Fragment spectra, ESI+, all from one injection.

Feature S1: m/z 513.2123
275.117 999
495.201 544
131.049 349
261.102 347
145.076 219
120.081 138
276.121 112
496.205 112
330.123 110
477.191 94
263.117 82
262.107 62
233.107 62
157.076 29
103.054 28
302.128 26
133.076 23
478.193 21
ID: Ion C29H29N4O5+, likely [M+H]+ of C29H28N4O5; structure open. Class: Carboxylic acids and derivatives. Confidence 0.99. RT 270 s.
Annotated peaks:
120.081 C8H10N+
131.049 C9H7O+
145.076 C9H9N2+
233.107 C16H13N2+
261.102 C17H13N2O+
263.117 C17H15N2O+
275.117 C18H15N2O+
330.123 C20H16N3O2+
477.191 C29H25N4O3+
495.201 C29H27N4O4+

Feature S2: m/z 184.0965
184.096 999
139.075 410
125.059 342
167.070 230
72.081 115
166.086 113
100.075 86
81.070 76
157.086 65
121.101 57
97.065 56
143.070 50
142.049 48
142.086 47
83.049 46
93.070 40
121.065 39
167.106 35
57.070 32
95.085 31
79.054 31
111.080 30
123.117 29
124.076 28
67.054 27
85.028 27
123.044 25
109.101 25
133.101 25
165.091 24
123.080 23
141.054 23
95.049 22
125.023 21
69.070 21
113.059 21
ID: The ion is C9H14NO3+. Confidence 1.00. RT 271 s.
Annotated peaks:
57.070 C4H9+
67.054 C5H7+
69.070 C5H9+
72.081 C4H10N+
79.054 C6H7+
81.070 C6H9+
83.049 C5H7O+
85.028 C4H5O2+
93.070 C7H9+
95.049 C6H7O+
95.085 C7H11+
97.065 C6H9O+
100.075 C5H10NO+
109.101 C8H13+
111.080 C7H11O+
113.059 C6H9O2+
121.065 C8H9O+
123.044 C7H7O2+
123.080 C8H11O+
124.076 C7H10NO+
125.023 C6H5O3+
125.059 C7H9O2+
139.075 C8H11O2+
141.054 C7H9O3+
142.049 C6H8NO3+
142.086 C7H12NO2+
143.070 C7H11O3+
157.086 C8H13O3+
166.086 C9H12NO2+
167.070 C9H11O3+
184.096 C9H14NO3+ (precursor)

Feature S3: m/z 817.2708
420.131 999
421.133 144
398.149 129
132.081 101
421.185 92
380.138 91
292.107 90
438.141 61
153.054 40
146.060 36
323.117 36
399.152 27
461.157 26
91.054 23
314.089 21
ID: Not annotated. RT 276 s.

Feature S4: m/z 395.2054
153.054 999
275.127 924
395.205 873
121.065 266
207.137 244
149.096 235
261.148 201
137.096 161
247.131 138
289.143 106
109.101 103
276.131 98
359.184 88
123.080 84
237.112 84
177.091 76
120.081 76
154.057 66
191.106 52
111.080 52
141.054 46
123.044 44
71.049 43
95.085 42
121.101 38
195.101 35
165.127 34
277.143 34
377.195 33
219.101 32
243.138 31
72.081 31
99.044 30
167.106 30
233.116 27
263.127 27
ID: The ion is C21H31O7+. Confidence 0.93. RT 278 s.
Annotated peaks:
71.049 C4H7O+
95.085 C7H11+
109.101 C8H13+
111.080 C7H11O+
121.065 C8H9O+
123.044 C7H7O2+
123.080 C8H11O+
137.096 C9H13O+
141.054 C7H9O3+
149.096 C10H13O+
153.054 C8H9O3+
177.091 C11H13O2+
191.106 C12H15O2+
207.137 C13H19O2+
237.112 C13H17O4+
247.131 C15H19O3+
261.148 C16H21O3+
275.127 C16H19O4+
289.143 C17H21O4+
359.184 C21H27O5+
395.205 C21H31O7+ (precursor)

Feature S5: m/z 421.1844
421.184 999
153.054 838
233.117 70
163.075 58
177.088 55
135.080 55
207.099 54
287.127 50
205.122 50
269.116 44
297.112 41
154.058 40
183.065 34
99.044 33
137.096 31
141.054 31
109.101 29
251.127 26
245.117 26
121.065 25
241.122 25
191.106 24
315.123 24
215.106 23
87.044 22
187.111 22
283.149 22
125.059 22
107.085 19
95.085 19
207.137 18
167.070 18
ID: Ion C22H29O8+, likely [M+H]+ of C22H28O8; structure open. Confidence 0.95. RT 278 s.
Annotated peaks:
135.080 C9H11O+
153.054 C8H9O3+
163.075 C10H11O2+
183.065 C9H11O4+
205.122 C13H17O2+
233.117 C14H17O3+
269.116 C17H17O3+
287.127 C17H19O4+
421.184 C22H29O8+ (precursor)
Structure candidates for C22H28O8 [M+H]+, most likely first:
7% Emerone A, Cc1oc(=O)c2c(c1C)OC1(C)C(O)C(=O)C3(O)C(C)(C)C(=O)CC3(O)C(C)C1C2
7% Aspertetranone C, Cc1oc(=O)c2c(c1C)OC1(C)C(C2)C(C)C2(O)CC(=O)C(C)(C)C(=O)C2(O)C1O
86% not listed

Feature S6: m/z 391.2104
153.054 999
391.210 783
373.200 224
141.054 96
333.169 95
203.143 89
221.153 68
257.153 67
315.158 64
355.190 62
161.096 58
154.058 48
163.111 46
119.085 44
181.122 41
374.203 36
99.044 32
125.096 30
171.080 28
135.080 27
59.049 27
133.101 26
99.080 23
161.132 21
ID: The ion is C22H31O6+. Confidence 1.00. RT 280 s.
Annotated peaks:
119.085 C9H11+
141.054 C7H9O3+
153.054 C8H9O3+
161.096 C11H13O+
163.111 C11H15O+
181.122 C11H17O2+
203.143 C14H19O+
221.153 C14H21O2+
257.153 C17H21O2+
315.158 C19H23O4+
333.169 C19H25O5+
355.190 C22H27O4+
373.200 C22H29O5+
391.210 C22H31O6+ (precursor)

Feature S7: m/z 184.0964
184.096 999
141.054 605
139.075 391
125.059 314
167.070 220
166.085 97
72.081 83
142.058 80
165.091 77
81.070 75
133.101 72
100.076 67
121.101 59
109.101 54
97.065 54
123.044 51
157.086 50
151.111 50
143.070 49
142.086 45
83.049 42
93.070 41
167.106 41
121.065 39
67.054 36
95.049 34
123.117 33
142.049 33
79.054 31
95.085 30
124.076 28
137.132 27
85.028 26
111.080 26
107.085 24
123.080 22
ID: Ion C9H14NO3+, likely [M+H]+ of C9H13NO3; structure open. Confidence 0.89. RT 283 s.
Annotated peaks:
67.054 C5H7+
72.081 C4H10N+
79.054 C6H7+
81.070 C6H9+
83.049 C5H7O+
85.028 C4H5O2+
93.070 C7H9+
95.049 C6H7O+
95.085 C7H11+
97.065 C6H9O+
100.076 C5H10NO+
109.101 C8H13+
111.080 C7H11O+
121.065 C8H9O+
123.044 C7H7O2+
124.076 C7H10NO+
125.059 C7H9O2+
139.075 C8H11O2+
141.054 C7H9O3+
142.049 C6H8NO3+
142.086 C7H12NO2+
143.070 C7H11O3+
157.086 C8H13O3+
166.085 C9H12NO2+
167.070 C9H11O3+
184.096 C9H14NO3+ (precursor)
Structure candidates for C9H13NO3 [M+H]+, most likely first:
19% 3-Aipta, CC(=O)C1=C(O)C(C(C)C)NC1=O
81% not listed

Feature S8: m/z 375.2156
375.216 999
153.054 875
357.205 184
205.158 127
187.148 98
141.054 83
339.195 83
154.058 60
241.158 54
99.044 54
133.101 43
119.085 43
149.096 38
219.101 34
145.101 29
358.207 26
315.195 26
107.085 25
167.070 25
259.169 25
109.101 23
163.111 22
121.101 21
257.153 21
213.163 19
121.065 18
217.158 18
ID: Ion C22H31O5+, likely [M+H]+ of C22H30O5; structure open. Confidence 0.93. RT 286 s.
Annotated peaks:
99.044 C5H7O2+
119.085 C9H11+
133.101 C10H13+
141.054 C7H9O3+
149.096 C10H13O+
153.054 C8H9O3+
187.148 C14H19+
205.158 C14H21O+
241.158 C17H21O+
339.195 C22H27O3+
357.205 C22H29O4+
375.216 C22H31O5+ (precursor)
Structure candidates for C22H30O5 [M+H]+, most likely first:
38% Ochraceopone F, Cc1oc(=O)c2c(c1C)OC1(C)CCC3(O)C(C)(C)C(=O)CCC3(C)C1C2
62% not listed

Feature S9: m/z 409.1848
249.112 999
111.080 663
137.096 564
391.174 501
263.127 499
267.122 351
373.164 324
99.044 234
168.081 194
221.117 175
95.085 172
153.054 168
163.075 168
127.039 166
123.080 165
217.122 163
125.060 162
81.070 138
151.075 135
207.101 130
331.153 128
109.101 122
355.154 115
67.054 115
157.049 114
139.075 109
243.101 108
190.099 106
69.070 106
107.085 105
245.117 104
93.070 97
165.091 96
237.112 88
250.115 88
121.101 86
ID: Ion C21H29O8+, likely [M+H]+ of C21H28O8; structure open. Confidence 0.91. RT 289 s.
Annotated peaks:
67.054 C5H7+
69.070 C5H9+
81.070 C6H9+
93.070 C7H9+
95.085 C7H11+
99.044 C5H7O2+
107.085 C8H11+
109.101 C8H13+
111.080 C7H11O+
121.101 C9H13+
123.080 C8H11O+
125.060 C7H9O2+
127.039 C6H7O3+
137.096 C9H13O+
139.075 C8H11O2+
151.075 C9H11O2+
153.054 C8H9O3+
157.049 C7H9O4+
163.075 C10H11O2+
165.091 C10H13O2+
190.099 C12H14O2+•
207.101 C12H15O3+
217.122 C14H17O2+
221.117 C13H17O3+
237.112 C13H17O4+
243.101 C15H15O3+
245.117 C15H17O3+
249.112 C14H17O4+
263.127 C15H19O4+
267.122 C14H19O5+
331.153 C19H23O5+
355.154 C21H23O5+
373.164 C21H25O6+
391.174 C21H27O7+

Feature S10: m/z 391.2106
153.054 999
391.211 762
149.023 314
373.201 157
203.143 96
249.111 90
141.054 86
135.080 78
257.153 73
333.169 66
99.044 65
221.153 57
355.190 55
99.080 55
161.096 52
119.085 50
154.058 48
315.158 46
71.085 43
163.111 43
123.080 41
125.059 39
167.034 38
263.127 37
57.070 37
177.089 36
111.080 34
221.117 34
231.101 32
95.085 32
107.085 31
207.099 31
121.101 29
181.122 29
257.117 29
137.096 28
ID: The ion is C22H31O6+. Confidence 1.00. RT 291 s.
Annotated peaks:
71.085 C5H11+
99.044 C5H7O2+
99.080 C6H11O+
119.085 C9H11+
123.080 C8H11O+
135.080 C9H11O+
141.054 C7H9O3+
149.023 C8H5O3+
153.054 C8H9O3+
161.096 C11H13O+
163.111 C11H15O+
203.143 C14H19O+
221.153 C14H21O2+
249.111 C14H17O4+
257.153 C17H21O2+
315.158 C19H23O4+
333.169 C19H25O5+
355.190 C22H27O4+
373.201 C22H29O5+
391.211 C22H31O6+ (precursor)

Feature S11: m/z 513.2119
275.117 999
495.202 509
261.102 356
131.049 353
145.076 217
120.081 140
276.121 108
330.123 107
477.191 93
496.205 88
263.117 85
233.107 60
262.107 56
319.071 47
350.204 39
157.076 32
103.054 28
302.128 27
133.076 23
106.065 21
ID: Ion C29H29N4O5+, likely [M+H]+ of C29H28N4O5; structure open. Class: Carboxylic acids and derivatives. Confidence 0.99. RT 292 s.
Annotated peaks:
120.081 C8H10N+
131.049 C9H7O+
145.076 C9H9N2+
233.107 C16H13N2+
261.102 C17H13N2O+
263.117 C17H15N2O+
275.117 C18H15N2O+
319.071 C18H11N2O4+
330.123 C20H16N3O2+
477.191 C29H25N4O3+
495.202 C29H27N4O4+

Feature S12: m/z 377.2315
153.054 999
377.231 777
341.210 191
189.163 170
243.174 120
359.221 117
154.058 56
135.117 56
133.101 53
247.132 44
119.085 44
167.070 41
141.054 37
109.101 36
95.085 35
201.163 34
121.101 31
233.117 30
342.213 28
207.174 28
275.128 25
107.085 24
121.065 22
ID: The ion is C22H33O5+. Confidence 1.00. RT 297 s.
Annotated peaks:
119.085 C9H11+
133.101 C10H13+
135.117 C10H15+
153.054 C8H9O3+
167.070 C9H11O3+
189.163 C14H21+
243.174 C17H23O+
247.132 C15H19O3+
341.210 C22H29O3+
359.221 C22H31O4+
377.231 C22H33O5+ (precursor)

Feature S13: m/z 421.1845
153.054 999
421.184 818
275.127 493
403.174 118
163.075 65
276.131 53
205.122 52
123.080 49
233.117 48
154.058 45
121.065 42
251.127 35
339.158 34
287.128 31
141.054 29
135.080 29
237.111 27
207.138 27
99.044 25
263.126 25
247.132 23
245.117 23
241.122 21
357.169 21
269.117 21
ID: Ion C22H29O8+, likely [M+H]+ of C22H28O8; structure open. Confidence 0.97. RT 298 s.
Annotated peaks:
121.065 C8H9O+
123.080 C8H11O+
153.054 C8H9O3+
163.075 C10H11O2+
205.122 C13H17O2+
233.117 C14H17O3+
275.127 C16H19O4+
403.174 C22H27O7+
421.184 C22H29O8+ (precursor)
Structure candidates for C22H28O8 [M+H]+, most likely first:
13% Emerone A, Cc1oc(=O)c2c(c1C)OC1(C)C(O)C(=O)C3(O)C(C)(C)C(=O)CC3(O)C(C)C1C2
9% Aspertetranone C, Cc1oc(=O)c2c(c1C)OC1(C)C(C2)C(C)C2(O)CC(=O)C(C)(C)C(=O)C2(O)C1O
78% not listed

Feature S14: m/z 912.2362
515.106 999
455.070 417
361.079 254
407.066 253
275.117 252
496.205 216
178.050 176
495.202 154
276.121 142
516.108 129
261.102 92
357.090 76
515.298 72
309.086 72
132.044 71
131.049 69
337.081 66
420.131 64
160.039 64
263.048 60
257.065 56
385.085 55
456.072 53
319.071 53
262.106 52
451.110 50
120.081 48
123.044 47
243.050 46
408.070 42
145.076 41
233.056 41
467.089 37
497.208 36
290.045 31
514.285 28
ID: Not annotated. RT 298 s.

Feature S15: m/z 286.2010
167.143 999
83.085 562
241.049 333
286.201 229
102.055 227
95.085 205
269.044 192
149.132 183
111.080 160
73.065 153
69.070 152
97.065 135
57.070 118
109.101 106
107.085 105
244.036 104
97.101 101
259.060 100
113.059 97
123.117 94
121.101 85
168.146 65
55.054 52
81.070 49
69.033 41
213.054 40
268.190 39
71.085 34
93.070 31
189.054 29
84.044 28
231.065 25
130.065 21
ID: The ion is C15H28NO4+. Confidence 0.99. RT 299 s.
Annotated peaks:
55.054 C4H7+
57.070 C4H9+
69.033 C4H5O+
69.070 C5H9+
73.065 C4H9O+
81.070 C6H9+
83.085 C6H11+
95.085 C7H11+
97.065 C6H9O+
97.101 C7H13+
102.055 C4H8NO2+
107.085 C8H11+
109.101 C8H13+
111.080 C7H11O+
113.059 C6H9O2+
121.101 C9H13+
123.117 C9H15+
149.132 C11H17+
167.143 C11H19O+
286.201 C15H28NO4+ (precursor)

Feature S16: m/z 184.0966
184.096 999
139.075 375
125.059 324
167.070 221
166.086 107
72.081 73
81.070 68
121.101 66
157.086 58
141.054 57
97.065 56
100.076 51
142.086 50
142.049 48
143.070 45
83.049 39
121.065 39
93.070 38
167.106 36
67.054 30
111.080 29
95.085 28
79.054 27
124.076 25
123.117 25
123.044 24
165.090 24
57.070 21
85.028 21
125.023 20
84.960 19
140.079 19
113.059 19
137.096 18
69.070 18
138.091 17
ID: Ion C9H14NO3+, likely [M+H]+ of C9H13NO3; structure open. Confidence 0.92. RT 300 s.
Annotated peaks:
57.070 C4H9+
67.054 C5H7+
69.070 C5H9+
72.081 C4H10N+
79.054 C6H7+
81.070 C6H9+
83.049 C5H7O+
85.028 C4H5O2+
93.070 C7H9+
95.085 C7H11+
97.065 C6H9O+
100.076 C5H10NO+
111.080 C7H11O+
113.059 C6H9O2+
121.065 C8H9O+
123.044 C7H7O2+
124.076 C7H10NO+
125.023 C6H5O3+
125.059 C7H9O2+
138.091 C8H12NO+
139.075 C8H11O2+
141.054 C7H9O3+
142.049 C6H8NO3+
142.086 C7H12NO2+
143.070 C7H11O3+
157.086 C8H13O3+
166.086 C9H12NO2+
167.070 C9H11O3+
184.096 C9H14NO3+ (precursor)
Structure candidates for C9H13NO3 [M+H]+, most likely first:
20% 3-Aipta, CC(=O)C1=C(O)C(C(C)C)NC1=O
80% not listed

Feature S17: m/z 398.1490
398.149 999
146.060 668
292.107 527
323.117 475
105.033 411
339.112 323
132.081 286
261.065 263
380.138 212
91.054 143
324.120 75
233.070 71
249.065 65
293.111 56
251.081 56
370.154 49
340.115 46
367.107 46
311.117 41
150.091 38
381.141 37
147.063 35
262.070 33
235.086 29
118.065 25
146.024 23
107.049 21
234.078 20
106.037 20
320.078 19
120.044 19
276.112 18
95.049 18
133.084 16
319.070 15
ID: The ion is C24H20N3O3+. Class: Pyrimidodiazepines. Confidence 1.00. RT 302 s.
Annotated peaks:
91.054 C7H7+
105.033 C7H5O+
132.081 C9H10N+
146.060 C9H8NO+
150.091 C9H12NO+
233.070 C15H9N2O+
235.086 C15H11N2O+
249.065 C15H9N2O2+
251.081 C15H11N2O2+
261.065 C16H9N2O2+
292.107 C17H14N3O2+
311.117 C21H15N2O+
323.117 C22H15N2O+
339.112 C22H15N2O2+
367.107 C23H15N2O3+
370.154 C23H20N3O2+
380.138 C24H18N3O2+
398.149 C24H20N3O3+ (precursor)

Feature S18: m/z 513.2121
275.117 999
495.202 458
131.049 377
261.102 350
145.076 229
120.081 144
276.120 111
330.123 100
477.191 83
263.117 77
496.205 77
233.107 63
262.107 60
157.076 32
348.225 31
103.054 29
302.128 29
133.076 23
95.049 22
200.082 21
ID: Ion C29H29N4O5+, likely [M+H]+ of C29H28N4O5; structure open. Class: Carboxylic acids and derivatives. Confidence 0.99. RT 302 s.
Annotated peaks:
120.081 C8H10N+
131.049 C9H7O+
145.076 C9H9N2+
233.107 C16H13N2+
261.102 C17H13N2O+
263.117 C17H15N2O+
275.117 C18H15N2O+
330.123 C20H16N3O2+
477.191 C29H25N4O3+
495.202 C29H27N4O4+

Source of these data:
Source given for the study: Alternaria
MS platform: Q Exactive
Extract: ethyl acetate
Method: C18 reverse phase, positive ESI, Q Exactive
Time: 3 weeks
Material: fungal culture extract
Title: Chemical and Genetic Fungal Diversity
MassIVE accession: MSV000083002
